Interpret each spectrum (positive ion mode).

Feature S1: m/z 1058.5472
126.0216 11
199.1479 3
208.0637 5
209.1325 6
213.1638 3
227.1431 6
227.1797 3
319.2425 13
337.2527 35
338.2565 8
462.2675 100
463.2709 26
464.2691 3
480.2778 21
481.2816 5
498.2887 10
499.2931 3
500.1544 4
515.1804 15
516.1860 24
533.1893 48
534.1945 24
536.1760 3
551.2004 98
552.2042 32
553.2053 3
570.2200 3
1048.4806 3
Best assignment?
No confident match or formula. It comes off at 6.6 min.

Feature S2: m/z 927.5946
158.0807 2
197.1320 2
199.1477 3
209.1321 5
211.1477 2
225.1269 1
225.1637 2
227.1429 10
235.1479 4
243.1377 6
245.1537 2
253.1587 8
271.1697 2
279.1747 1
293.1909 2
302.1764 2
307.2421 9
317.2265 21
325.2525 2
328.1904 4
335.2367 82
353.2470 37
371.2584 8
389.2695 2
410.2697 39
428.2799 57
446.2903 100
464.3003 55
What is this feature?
The ion is C52H83N2O12+. Confidence 0.97. It comes off at 6.7 min.

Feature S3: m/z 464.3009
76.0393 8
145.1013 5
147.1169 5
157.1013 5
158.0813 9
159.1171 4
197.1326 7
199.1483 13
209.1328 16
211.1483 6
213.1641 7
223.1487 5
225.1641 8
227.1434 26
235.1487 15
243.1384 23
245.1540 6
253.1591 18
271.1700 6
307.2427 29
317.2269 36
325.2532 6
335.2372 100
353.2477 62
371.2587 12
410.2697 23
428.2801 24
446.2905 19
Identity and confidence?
The ion is C26H42NO6+. Likely class: Steroids and steroid derivatives. Confidence 1.00. It comes off at 6.7 min.

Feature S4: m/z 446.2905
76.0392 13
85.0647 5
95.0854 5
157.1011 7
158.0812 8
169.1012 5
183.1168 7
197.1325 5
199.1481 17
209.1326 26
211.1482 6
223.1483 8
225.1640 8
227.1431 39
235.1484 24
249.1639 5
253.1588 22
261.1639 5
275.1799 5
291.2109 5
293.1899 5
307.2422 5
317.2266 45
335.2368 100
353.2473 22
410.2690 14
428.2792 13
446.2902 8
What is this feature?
The ion is C26H40NO5+. Likely class: Steroids and steroid derivatives. Confidence 0.99. It comes off at 6.7 min.

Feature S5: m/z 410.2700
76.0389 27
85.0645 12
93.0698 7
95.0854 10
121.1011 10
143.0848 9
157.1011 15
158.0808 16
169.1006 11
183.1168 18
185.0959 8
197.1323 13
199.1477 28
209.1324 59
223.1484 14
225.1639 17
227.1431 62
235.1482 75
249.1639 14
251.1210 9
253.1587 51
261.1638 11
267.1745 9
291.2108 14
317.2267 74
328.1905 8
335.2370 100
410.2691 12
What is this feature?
Tentative composition C26H36NO3+. Confidence 0.77. It comes off at 6.7 min.

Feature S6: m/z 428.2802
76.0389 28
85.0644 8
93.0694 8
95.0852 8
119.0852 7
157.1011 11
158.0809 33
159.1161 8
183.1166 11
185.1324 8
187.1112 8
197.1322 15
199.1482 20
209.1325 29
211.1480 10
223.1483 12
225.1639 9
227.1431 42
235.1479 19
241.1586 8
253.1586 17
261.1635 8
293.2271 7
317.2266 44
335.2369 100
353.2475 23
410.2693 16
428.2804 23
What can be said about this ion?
The ion is C26H38NO4+. Likely class: Steroids and steroid derivatives. Confidence 1.00. It comes off at 6.7 min.

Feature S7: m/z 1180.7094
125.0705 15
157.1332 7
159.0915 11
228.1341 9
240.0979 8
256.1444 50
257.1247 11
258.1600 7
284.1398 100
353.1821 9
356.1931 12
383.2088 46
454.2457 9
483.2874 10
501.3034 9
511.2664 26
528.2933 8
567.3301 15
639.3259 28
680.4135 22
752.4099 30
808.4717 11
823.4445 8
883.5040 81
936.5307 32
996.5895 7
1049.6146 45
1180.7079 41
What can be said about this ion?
Not annotated. It comes off at 6.8 min.

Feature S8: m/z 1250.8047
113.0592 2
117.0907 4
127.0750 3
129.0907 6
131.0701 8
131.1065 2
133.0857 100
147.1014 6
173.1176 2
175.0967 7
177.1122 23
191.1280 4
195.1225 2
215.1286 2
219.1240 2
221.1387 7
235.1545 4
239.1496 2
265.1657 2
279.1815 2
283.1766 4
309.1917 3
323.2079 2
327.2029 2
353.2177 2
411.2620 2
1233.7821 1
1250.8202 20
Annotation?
Unknown. It comes off at 6.9 min.

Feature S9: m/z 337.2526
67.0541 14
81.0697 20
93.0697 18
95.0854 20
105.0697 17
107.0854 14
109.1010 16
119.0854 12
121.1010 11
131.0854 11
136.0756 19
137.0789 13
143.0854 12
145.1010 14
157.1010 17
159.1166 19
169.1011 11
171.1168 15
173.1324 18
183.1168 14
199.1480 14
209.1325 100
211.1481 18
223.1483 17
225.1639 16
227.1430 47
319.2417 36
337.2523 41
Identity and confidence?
The ion is C24H33O+. Confidence 0.92. It comes off at 7.0 min.

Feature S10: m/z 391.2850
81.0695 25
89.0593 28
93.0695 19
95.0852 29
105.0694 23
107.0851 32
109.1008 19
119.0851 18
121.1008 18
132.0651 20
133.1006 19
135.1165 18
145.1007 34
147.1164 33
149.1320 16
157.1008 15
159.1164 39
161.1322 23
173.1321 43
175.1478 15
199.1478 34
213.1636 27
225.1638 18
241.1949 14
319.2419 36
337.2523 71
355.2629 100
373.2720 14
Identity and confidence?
Ion C24H39O4+, likely [M+H]+ of C24H38O4; structure open. Likely class: Steroids and steroid derivatives. Confidence 0.78. It comes off at 7.0 min.
Ranked candidates for C24H38O4 [M+H]+: 3beta,6beta-Dihydroxychol-4-en-24-oic Acid, CC(CCC(=O)O)C1CCC2C3CC(O)C4=CC(O)CCC4(C)C3CCC12C 0.06 | 3beta,7beta-Dihydroxychol-5-en-24-oic Acid, CC(CCC(=O)O)C1CCC2C3C(O)C=C4CC(O)CCC4(C)C3CCC12C 0.06 | not listed 0.88

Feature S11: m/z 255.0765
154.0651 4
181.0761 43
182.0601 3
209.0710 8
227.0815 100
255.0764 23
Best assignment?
Fragments: 227.0815 C13H11N2O2+, 209.0710 C13H9N2O+, 181.0761 C12H9N2+. Ion C14H11N2O3+, likely [M+H]+ of C14H10N2O3; structure open. Confidence 1.00. It comes off at 7.0 min.
Ranked candidates for C14H10N2O3 [M+H]+: 9H-Pyrido(3,4-b)indole-3-carboxylic acid, 1-acetyl-, CC(=O)c1nc(C(=O)O)cc2c1[nH]c1ccccc12 0.15 | O=C(O)c1cc2c([nH]c3ccccc32)c(C=CO)n1 (in silico) 0.05 | 5-methyl-4-oxo-1H-1,10-phenanthroline-2-carboxylic acid, Cc1cc2cccnc2c2[nH]c(C(=O)O)cc(=O)c12 0.03 | not listed 0.77

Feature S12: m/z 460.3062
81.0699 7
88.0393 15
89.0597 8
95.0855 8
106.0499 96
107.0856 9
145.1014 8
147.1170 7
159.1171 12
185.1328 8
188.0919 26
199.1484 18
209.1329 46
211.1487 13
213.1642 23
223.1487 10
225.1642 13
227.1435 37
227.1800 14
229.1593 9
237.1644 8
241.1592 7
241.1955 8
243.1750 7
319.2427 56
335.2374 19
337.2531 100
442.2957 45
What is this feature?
Main product ions: 337.2531 C24H33O+, 106.0499 C3H8NO3+. [M+H-2H2O]+, C27H45NO7, CC(CCC(=O)NC(CO)C(=O)O)C1CCC2C3C(O)CC4CC(O)CCC4(C)C3CC(O)C12C, Ser-CA [level 2]. It comes off at 7.1 min.

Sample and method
Species: Burkholderia
Acquired on: Orbitrap ID-X
Medium: 2S4G
Method: Orbitrap ID-X LC-MS/MS
Extract: XAD resin
Study: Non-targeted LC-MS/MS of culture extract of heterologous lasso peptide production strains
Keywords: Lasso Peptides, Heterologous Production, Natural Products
